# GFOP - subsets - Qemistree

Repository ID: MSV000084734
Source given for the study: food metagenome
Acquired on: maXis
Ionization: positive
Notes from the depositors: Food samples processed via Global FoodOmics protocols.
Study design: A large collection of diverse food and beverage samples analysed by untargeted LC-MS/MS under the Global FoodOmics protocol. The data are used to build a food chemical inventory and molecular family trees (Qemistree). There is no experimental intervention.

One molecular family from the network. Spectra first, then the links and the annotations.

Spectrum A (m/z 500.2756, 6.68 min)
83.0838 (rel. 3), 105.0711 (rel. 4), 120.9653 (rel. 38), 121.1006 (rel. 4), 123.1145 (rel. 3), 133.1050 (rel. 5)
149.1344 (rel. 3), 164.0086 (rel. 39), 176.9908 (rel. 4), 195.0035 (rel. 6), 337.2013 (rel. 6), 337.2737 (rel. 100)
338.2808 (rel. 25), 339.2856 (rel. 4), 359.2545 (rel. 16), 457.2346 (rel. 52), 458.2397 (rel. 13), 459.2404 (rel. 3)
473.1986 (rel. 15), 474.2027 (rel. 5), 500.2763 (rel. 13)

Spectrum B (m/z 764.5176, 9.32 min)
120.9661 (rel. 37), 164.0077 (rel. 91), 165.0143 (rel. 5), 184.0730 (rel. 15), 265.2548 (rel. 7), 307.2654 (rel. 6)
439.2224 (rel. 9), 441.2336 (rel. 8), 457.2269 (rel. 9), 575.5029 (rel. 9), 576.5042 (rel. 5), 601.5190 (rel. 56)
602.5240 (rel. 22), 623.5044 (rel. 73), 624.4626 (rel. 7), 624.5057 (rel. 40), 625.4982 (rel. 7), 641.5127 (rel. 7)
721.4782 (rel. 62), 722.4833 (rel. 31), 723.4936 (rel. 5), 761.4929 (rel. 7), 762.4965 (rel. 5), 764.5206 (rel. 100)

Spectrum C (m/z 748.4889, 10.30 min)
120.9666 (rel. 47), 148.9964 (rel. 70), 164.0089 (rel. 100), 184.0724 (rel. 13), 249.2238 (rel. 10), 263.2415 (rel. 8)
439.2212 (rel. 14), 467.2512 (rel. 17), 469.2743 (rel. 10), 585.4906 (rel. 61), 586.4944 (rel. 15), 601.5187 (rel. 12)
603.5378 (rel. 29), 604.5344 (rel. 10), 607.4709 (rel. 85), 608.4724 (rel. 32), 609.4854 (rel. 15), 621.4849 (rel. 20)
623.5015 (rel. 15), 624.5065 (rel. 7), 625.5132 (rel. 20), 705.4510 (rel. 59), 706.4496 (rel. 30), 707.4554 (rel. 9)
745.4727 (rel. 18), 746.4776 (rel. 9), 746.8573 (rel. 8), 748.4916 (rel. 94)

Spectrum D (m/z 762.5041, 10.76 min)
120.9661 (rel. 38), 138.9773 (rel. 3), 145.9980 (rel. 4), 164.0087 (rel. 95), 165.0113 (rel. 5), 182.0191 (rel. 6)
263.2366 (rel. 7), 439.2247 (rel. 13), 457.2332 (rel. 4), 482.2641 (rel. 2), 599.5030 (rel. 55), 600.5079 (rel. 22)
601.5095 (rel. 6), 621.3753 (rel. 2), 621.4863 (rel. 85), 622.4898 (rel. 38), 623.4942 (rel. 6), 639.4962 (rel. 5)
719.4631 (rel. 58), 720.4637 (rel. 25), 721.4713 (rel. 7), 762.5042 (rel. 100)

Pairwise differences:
D to B: +2.0135, +H2
A to D: +262.2285, +C18H30O
C to D: +14.0152, +CH2

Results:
D: Likely formula C41H74NO8P ([M+Na]+, ion C41H74NNaO8P+). Likely class: Glycerophospholipids.
B: The ion is C41H76NNaO8P+.
A: Lipid LPE 18:2 (C23H44NO7P, [M+Na]+); chains and positions are not fixed. (p = 0.92)
C: The ion is C40H72NNaO8P+. (p = 0.91)
